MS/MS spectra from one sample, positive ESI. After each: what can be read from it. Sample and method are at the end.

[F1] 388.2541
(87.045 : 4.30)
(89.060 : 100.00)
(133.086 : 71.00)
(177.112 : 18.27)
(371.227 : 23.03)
Best structure, with high confidence: Octaethylene glycol, OCCOCCOCCOCCOCCOCCOCCOCCO (C16H34O9, [M+NH4]+). Class: Organooxygen compounds. Estimated probability 0.91. Retention time: 212 s.
Structure candidates for C16H34O9 [M+NH4]+, most likely first: Octaethylene glycol, OCCOCCOCCOCCOCCOCCOCCOCCO, p=0.91; other, p=0.09
Peaks: 87.045: C4H7O2+; 89.060: C4H9O2+ from *CCOCCO; 177.112: C8H17O4+ from *CCOCCOCCOCCO; 371.227: C16H35O9+

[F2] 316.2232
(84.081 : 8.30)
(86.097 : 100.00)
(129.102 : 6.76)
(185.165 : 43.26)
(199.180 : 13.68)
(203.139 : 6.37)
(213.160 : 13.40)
Likely formula C15H29N3O4 ([M+H]+, ion C15H30N3O4+). Class: Polypeptides. Estimated probability 0.99. Retention time: 205 s.
Peaks: 84.081: C5H10N+; 86.097: C5H12N+; 129.102: C6H13N2O+; 185.165: C10H21N2O+; 199.180: C11H23N2O+; 203.139: C9H19N2O3+; 213.160: C11H21N2O2+

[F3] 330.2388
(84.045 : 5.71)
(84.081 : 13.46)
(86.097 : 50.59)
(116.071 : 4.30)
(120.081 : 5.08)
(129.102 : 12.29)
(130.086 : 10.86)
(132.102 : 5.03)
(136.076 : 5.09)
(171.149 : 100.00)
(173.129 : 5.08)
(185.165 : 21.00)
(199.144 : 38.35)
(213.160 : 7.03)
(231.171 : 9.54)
Likely formula C16H31N3O4 ([M+H]+, ion C16H32N3O4+). Estimated probability 0.96. Retention time: 233 s.
Structure candidates for C16H31N3O4 [M+H]+, most likely first: Leu-Val-Val, CC(C)CC(N)C(=O)NC(C(=O)NC(C(=O)O)C(C)C)C(C)C, p=0.08; Ile-Val-Val, CCC(C)C(N)C(=O)NC(C(=O)NC(C(=O)O)C(C)C)C(C)C, p=0.04; other, p=0.88
Peaks: 84.045: C4H6NO+; 84.081: C5H10N+; 86.097: C5H12N+; 116.071: C5H10NO2+; 120.081: C8H10N+; 129.102: C6H13N2O+; 130.086: C6H12NO2+; 132.102: C6H14NO2+; 136.076: C8H10NO+; 171.149: C9H19N2O+; 173.129: C8H17N2O2+; 185.165: C10H21N2O+; 199.144: C10H19N2O2+; 213.160: C11H21N2O2+; 231.171: C11H23N2O3+

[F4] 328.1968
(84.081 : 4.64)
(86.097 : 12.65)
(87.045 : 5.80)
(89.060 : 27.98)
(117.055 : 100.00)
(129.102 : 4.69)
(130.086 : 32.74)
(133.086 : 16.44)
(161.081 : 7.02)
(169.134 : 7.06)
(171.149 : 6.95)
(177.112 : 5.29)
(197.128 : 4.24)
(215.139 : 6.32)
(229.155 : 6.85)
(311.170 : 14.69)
The ion is C13H30NO8+. Class: Carboxylic acids and derivatives. Estimated probability 0.99. Retention time: 217 s.
Peaks: 87.045: C4H7O2+; 89.060: C4H9O2+; 117.055: C5H9O3+; 161.081: C7H13O4+; 177.112: C8H17O4+; 311.170: C13H27O8+

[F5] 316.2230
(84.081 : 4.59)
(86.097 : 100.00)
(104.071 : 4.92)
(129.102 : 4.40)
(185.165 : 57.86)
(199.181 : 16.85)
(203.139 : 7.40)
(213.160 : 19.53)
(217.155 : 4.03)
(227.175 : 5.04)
Likely formula C15H29N3O4 ([M+H]+, ion C15H30N3O4+). Class: Polypeptides. Estimated probability 0.99. Retention time: 217 s.
Peaks: 84.081: C5H10N+; 86.097: C5H12N+; 104.071: C4H10NO2+; 129.102: C6H13N2O+; 185.165: C10H21N2O+; 199.181: C11H23N2O+; 203.139: C9H19N2O3+; 213.160: C11H21N2O2+; 217.155: C10H21N2O3+; 227.175: C12H23N2O2+

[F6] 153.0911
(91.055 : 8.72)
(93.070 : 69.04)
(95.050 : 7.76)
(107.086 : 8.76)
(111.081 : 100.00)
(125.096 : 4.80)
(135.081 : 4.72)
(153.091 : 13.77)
The ion is C9H13O2+. Estimated probability 1.00. Retention time: 239 s.
Peaks: 91.055: C7H7+; 93.070: C7H9+; 95.050: C6H7O+; 107.086: C8H11+; 111.081: C7H11O+; 125.096: C8H13O+; 153.091: C9H13O2+ (precursor)

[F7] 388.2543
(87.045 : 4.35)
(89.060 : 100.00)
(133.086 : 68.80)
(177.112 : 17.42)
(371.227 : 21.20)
Best structure, with high confidence: Octaethylene glycol, OCCOCCOCCOCCOCCOCCOCCOCCO (C16H34O9, [M+NH4]+). Class: Organooxygen compounds. Estimated probability 0.91. Retention time: 206 s.
Structure candidates for C16H34O9 [M+NH4]+, most likely first: Octaethylene glycol, OCCOCCOCCOCCOCCOCCOCCOCCO, p=0.91; other, p=0.09
Peaks: 87.045: C4H7O2+; 89.060: C4H9O2+ from *CCOCCO; 177.112: C8H17O4+ from *CCOCCOCCOCCO; 371.227: C16H35O9+

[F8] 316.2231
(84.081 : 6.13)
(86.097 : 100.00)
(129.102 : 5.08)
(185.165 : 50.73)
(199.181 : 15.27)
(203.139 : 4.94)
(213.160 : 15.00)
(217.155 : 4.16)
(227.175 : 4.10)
Likely formula C15H29N3O4 ([M+H]+, ion C15H30N3O4+). Class: Polypeptides. Estimated probability 0.99. Retention time: 211 s.
Peaks: 84.081: C5H10N+; 86.097: C5H12N+; 129.102: C6H13N2O+; 185.165: C10H21N2O+; 199.181: C11H23N2O+; 203.139: C9H19N2O3+; 213.160: C11H21N2O2+; 217.155: C10H21N2O3+; 227.175: C12H23N2O2+

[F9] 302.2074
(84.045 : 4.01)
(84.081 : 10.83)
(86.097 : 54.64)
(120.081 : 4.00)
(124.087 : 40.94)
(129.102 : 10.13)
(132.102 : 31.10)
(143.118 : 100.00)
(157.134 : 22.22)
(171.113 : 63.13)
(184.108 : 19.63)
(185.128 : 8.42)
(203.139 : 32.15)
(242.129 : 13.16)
Likely formula C14H27N3O4 ([M+H]+, ion C14H28N3O4+). Estimated probability 0.97. Retention time: 207 s.
Structure candidates for C14H27N3O4 [M+H]+, most likely first: Ala-Val-Leu, CC(C)CC(NC(=O)C(NC(=O)C(C)N)C(C)C)C(=O)O, p=0.09; Ala-Val-Ile, CCC(C)C(NC(=O)C(NC(=O)C(C)N)C(C)C)C(=O)O, p=0.06; other, p=0.85
Peaks: 84.045: C4H6NO+; 84.081: C5H10N+; 86.097: C5H12N+; 120.081: C8H10N+; 124.087: C6H10N3+; 129.102: C6H13N2O+; 132.102: C6H14NO2+; 143.118: C7H15N2O+; 157.134: C8H17N2O+; 171.113: C8H15N2O2+; 184.108: C8H14N3O2+; 185.128: C9H17N2O2+; 203.139: C9H19N2O3+

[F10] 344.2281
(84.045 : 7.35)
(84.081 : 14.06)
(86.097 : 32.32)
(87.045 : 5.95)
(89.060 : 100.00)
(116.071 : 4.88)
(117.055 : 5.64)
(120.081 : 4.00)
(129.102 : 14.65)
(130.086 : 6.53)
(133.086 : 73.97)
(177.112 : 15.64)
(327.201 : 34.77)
The ion is C14H34NO8+. Class: Organooxygen compounds. Estimated probability 1.00. Retention time: 206 s.
Peaks: 87.045: C4H7O2+; 89.060: C4H9O2+; 117.055: C5H9O3+; 177.112: C8H17O4+; 327.201: C14H31O8+

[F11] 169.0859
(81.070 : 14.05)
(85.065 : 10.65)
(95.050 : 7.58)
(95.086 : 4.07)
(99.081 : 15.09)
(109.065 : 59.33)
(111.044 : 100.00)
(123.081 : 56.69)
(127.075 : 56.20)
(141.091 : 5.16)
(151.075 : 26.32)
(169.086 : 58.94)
Likely formula C9H12O3 ([M+H]+, ion C9H13O3+). Estimated probability 0.94. Retention time: 214 s.
Structure candidates for C9H12O3 [M+H]+, most likely first: 3-methyl-2-(3-oxobutyl)-2H-furan-5-one, CC(=O)CCC1OC(=O)C=C1C, p=0.22; 3,5-dimethyl-5-(2-oxopropyl)furan-2-one, CC(=O)CC1(C)C=C(C)C(=O)O1, p=0.10; CC(=O)CCC1=C(C)COC1=O (in silico), p=0.05; other, p=0.63
Peaks: 81.070: C6H9+; 85.065: C5H9O+; 95.050: C6H7O+; 95.086: C7H11+; 99.081: C6H11O+; 109.065: C7H9O+; 111.044: C6H7O2+; 127.075: C7H11O2+; 141.091: C8H13O2+; 151.075: C9H11O2+; 169.086: C9H13O3+ (precursor)

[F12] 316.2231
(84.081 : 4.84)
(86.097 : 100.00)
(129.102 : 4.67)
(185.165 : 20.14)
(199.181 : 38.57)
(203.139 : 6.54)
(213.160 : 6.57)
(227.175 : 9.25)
Likely formula C15H29N3O4 ([M+H]+, ion C15H30N3O4+). Class: Polypeptides. Estimated probability 0.99. Retention time: 223 s.
Peaks: 84.081: C5H10N+; 86.097: C5H12N+; 129.102: C6H13N2O+; 185.165: C10H21N2O+; 199.181: C11H23N2O+; 203.139: C9H19N2O3+; 213.160: C11H21N2O2+; 227.175: C12H23N2O2+

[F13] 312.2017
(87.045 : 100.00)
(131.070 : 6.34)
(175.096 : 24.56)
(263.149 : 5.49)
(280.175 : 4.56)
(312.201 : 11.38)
Likely formula C13H26O7 ([M+NH4]+, ion C13H30NO7+). Class: Organooxygen compounds. Estimated probability 0.99. Retention time: 236 s.
Structure candidates for C13H26O7 [M+NH4]+, most likely first: COCCOCCOCCOCCOCCOC(C)=O, p=0.18; 2-methoxy-1,4,7,10,13,16-hexaoxacyclooctadecane, COC1COCCOCCOCCOCCOCCO1, p=0.07; COCCOCCOCCOCCOCCOCC=O, p=0.03; other, p=0.72
Peaks: 87.045: C4H7O2+; 131.070: C6H11O3+; 263.149: C12H23O6+; 280.175: C12H26NO6+; 312.201: C13H30NO7+ (precursor)

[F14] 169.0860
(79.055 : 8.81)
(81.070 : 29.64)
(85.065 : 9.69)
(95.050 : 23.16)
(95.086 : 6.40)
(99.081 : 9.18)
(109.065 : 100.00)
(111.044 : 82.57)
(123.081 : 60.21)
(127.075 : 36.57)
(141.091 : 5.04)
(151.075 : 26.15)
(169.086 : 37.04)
Level 3: related to the [M+H-H2O]+ ion of 3-hydroxy-4,6-nonadienoic acid, CCC=CC=CC(O)CC(=O)O, with +O (+15.9949 Da). 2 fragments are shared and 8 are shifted. Ion formula C9H13O3+. The scaffold is a hypothesis. Retention time: 221 s.
Peaks: 79.055: C6H7+; 81.070: C6H9+; 95.050: C6H7O+; 109.065: C7H9O+; 111.044: C6H7O2+; 127.075: C7H11O2+; 151.075: C9H11O2+; 169.086: C9H13O3+ (precursor)

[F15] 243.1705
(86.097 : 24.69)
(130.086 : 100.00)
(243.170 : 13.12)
Likely formula C12H22N2O3 ([M+H]+, ion C12H23N2O3+). Class: Carboxylic acids and derivatives. Estimated probability 0.95. Retention time: 220 s.
Peaks: 86.097: C5H12N+; 130.086: C6H12NO2+; 243.170: C12H23N2O3+ (precursor)

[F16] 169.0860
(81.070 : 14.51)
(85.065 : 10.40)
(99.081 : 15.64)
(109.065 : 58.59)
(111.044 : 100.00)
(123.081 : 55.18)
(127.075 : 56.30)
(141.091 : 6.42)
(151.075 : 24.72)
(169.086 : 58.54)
Likely formula C9H12O3 ([M+H]+, ion C9H13O3+). Estimated probability 0.83. Retention time: 203 s.
Structure candidates for C9H12O3 [M+H]+, most likely first: 3-methyl-2-(3-oxobutyl)-2H-furan-5-one, CC(=O)CCC1OC(=O)C=C1C, p=0.22; 3,5-dimethyl-5-(2-oxopropyl)furan-2-one, CC(=O)CC1(C)C=C(C)C(=O)O1, p=0.04; 8-oxaspiro[4.5]decane-7,9-dione, O=C1CC2(CCCC2)CC(=O)O1, p=0.03; other, p=0.71
Peaks: 81.070: C6H9+; 85.065: C5H9O+; 99.081: C6H11O+; 109.065: C7H9O+; 111.044: C6H7O2+; 127.075: C7H11O2+; 141.091: C8H13O2+; 151.075: C9H11O2+; 169.086: C9H13O3+ (precursor)

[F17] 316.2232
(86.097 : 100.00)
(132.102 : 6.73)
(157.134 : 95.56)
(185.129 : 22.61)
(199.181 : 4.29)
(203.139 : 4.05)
Likely formula C15H29N3O4 ([M+H]+, ion C15H30N3O4+). Estimated probability 0.99. Retention time: 237 s.
Structure candidates for C15H29N3O4 [M+H]+, most likely first: Ala-Ile-Ile, CCC(C)C(NC(=O)C(NC(=O)C(C)N)C(C)CC)C(=O)O, p=0.08; Ala-Ile-Leu, CCC(C)C(NC(=O)C(C)N)C(=O)NC(CC(C)C)C(=O)O, p=0.06; Ala-Leu-Ile, CCC(C)C(NC(=O)C(CC(C)C)NC(=O)C(C)N)C(=O)O, p=0.05; Ala-Leu-Leu, CC(C)CC(NC(=O)C(CC(C)C)NC(=O)C(C)N)C(=O)O, p=0.03; other, p=0.78
Peaks: 86.097: C5H12N+; 132.102: C6H14NO2+; 157.134: C8H17N2O+; 185.129: C9H17N2O2+; 199.181: C11H23N2O+; 203.139: C9H19N2O3+

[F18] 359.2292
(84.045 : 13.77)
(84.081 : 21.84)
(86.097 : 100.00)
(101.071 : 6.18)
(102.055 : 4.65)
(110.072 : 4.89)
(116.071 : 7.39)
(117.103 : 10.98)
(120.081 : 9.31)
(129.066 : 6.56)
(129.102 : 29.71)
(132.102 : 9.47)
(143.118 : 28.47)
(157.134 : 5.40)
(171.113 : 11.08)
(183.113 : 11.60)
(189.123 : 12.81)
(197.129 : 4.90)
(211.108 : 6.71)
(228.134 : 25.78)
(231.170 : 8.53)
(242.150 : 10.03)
Likely formula C16H30N4O5 ([M+H]+, ion C16H31N4O5+). Estimated probability 0.97. Retention time: 209 s.
Peaks: 84.045: C4H6NO+; 84.081: C5H10N+; 86.097: C5H12N+; 101.071: C4H9N2O+; 102.055: C4H8NO2+; 110.072: C5H8N3+; 116.071: C5H10NO2+; 117.103: C5H13N2O+; 120.081: C8H10N+; 129.066: C5H9N2O2+; 129.102: C6H13N2O+; 132.102: C6H14NO2+; 143.118: C7H15N2O+; 157.134: C8H17N2O+; 171.113: C8H15N2O2+; 183.113: C9H15N2O2+; 189.123: C8H17N2O3+; 197.129: C10H17N2O2+; 211.108: C10H15N2O3+; 228.134: C10H18N3O3+; 231.170: C11H23N2O3+; 242.150: C11H20N3O3+

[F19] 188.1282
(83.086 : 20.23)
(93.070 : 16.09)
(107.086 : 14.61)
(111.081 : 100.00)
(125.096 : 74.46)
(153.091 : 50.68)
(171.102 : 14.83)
The ion is C9H18NO3+. Class: Lactones. Estimated probability 1.00. Retention time: 239 s.
Peaks: 83.086: C6H11+; 93.070: C7H9+; 107.086: C8H11+; 111.081: C7H11O+; 125.096: C8H13O+; 153.091: C9H13O2+; 171.102: C9H15O3+

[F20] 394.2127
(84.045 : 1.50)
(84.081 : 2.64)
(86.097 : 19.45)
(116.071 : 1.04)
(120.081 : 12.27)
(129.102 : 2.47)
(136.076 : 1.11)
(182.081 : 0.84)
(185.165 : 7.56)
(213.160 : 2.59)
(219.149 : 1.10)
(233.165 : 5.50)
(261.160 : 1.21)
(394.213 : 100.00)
Formula only (level 4): C23H27N3O3, [M+H]+. Retention time: 210 s.
Peaks: 84.045: C4H6NO+; 84.081: C5H10N+; 86.097: C5H12N+; 116.071: C5H10NO2+; 120.081: C8H10N+; 129.102: C6H13N2O+; 136.076: C8H10NO+; 182.081: C9H12NO3+; 185.165: C10H21N2O+; 213.160: C11H21N2O2+; 219.149: C13H19N2O+; 233.165: C14H21N2O+; 261.160: C15H21N2O2+; 394.213: C23H28N3O3+ (precursor)

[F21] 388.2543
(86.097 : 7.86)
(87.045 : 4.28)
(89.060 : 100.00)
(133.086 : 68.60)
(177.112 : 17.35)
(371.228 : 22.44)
Best structure, with high confidence: Octaethylene glycol, OCCOCCOCCOCCOCCOCCOCCOCCO (C16H34O9, [M+NH4]+). Class: Organooxygen compounds. Estimated probability 0.90. Retention time: 218 s.
Structure candidates for C16H34O9 [M+NH4]+, most likely first: Octaethylene glycol, OCCOCCOCCOCCOCCOCCOCCOCCO, p=0.90; other, p=0.10
Peaks: 87.045: C4H7O2+; 89.060: C4H9O2+ from *CCOCCO; 177.112: C8H17O4+ from *CCOCCOCCOCCO; 371.228: C16H35O9+

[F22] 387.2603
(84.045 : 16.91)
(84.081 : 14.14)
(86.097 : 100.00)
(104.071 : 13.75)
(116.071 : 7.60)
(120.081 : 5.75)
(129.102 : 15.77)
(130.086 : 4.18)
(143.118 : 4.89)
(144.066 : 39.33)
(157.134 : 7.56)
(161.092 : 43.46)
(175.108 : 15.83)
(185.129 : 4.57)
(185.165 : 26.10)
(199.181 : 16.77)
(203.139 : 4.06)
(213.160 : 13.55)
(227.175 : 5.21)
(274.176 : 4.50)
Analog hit: isoleucylisoleucyllysine | CCC(C)C(N)C(=O)NC(C(=O)NC(CCCCN)C(=O)O)C(C)CC | [M+H]+ | delta +13.9793 | +O -H2. 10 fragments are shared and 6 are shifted. Likely C18H34N4O5, observed as [M+H]+. The link is tentative. Retention time: 210 s.
Peaks: 84.045: C4H6NO+; 84.081: C5H10N+; 86.097: C5H12N+; 116.071: C5H10NO2+; 120.081: C8H10N+; 129.102: C6H13N2O+; 130.086: C6H12NO2+; 144.066: C6H10NO3+; 161.092: C6H13N2O3+; 199.181: C11H23N2O+; 213.160: C11H21N2O2+; 227.175: C12H23N2O2+; 274.176: C12H24N3O4+

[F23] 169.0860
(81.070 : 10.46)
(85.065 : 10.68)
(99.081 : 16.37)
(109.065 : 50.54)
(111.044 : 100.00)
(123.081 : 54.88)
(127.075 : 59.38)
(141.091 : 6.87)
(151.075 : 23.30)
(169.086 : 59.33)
Likely formula C9H12O3 ([M+H]+, ion C9H13O3+). Estimated probability 0.94. Retention time: 209 s.
Structure candidates for C9H12O3 [M+H]+, most likely first: 3-methyl-2-(3-oxobutyl)-2H-furan-5-one, CC(=O)CCC1OC(=O)C=C1C, p=0.22; 3,5-dimethyl-5-(2-oxopropyl)furan-2-one, CC(=O)CC1(C)C=C(C)C(=O)O1, p=0.10; CC(=O)CCC1=C(C)COC1=O (in silico), p=0.05; other, p=0.63
Peaks: 81.070: C6H9+; 85.065: C5H9O+; 99.081: C6H11O+; 109.065: C7H9O+; 111.044: C6H7O2+; 127.075: C7H11O2+; 141.091: C8H13O2+; 151.075: C9H11O2+; 169.086: C9H13O3+ (precursor)

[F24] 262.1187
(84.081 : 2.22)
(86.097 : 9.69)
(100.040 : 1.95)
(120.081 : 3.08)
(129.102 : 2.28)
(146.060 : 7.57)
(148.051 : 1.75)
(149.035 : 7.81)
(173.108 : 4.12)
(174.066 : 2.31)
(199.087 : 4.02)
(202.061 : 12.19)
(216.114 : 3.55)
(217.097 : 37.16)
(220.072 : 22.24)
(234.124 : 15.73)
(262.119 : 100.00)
Imazapyr, C13H15N3O3, [M+H]+, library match (level 2). SMILES CC(C)C1(C)N=C(c2ncccc2C(=O)O)NC1=O Stereochemistry is not determined. Retention time: 235 s.
Peaks: 86.097: C5H12N+; 148.051: C7H6N3O+; 149.035: C7H5N2O2+; 173.108: C11H13N2+; 174.066: C9H8N3O+; 199.087: C12H11N2O+; 202.061: C10H8N3O2+; 216.114: C12H14N3O+; 217.097: C12H13N2O2+; 220.072: C10H10N3O3+; 234.124: C12H16N3O2+; 262.119: C13H16N3O3+ (precursor)

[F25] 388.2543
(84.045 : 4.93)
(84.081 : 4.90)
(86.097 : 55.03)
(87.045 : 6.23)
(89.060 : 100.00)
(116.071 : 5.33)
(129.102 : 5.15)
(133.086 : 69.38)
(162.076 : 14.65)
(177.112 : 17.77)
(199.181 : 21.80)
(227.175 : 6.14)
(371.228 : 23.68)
The ion is C16H38NO9+. Class: Organooxygen compounds. Estimated probability 0.99. Retention time: 224 s.
Peaks: 87.045: C4H7O2+; 89.060: C4H9O2+; 162.076: C6H12NO4+; 177.112: C8H17O4+; 371.228: C16H35O9+

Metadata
Source given for the study: environmental samples
Mass spectrometer: Q Exactive
Material: seawater dissolved organic matter
Method: DDA acquisition, positive mode
Study: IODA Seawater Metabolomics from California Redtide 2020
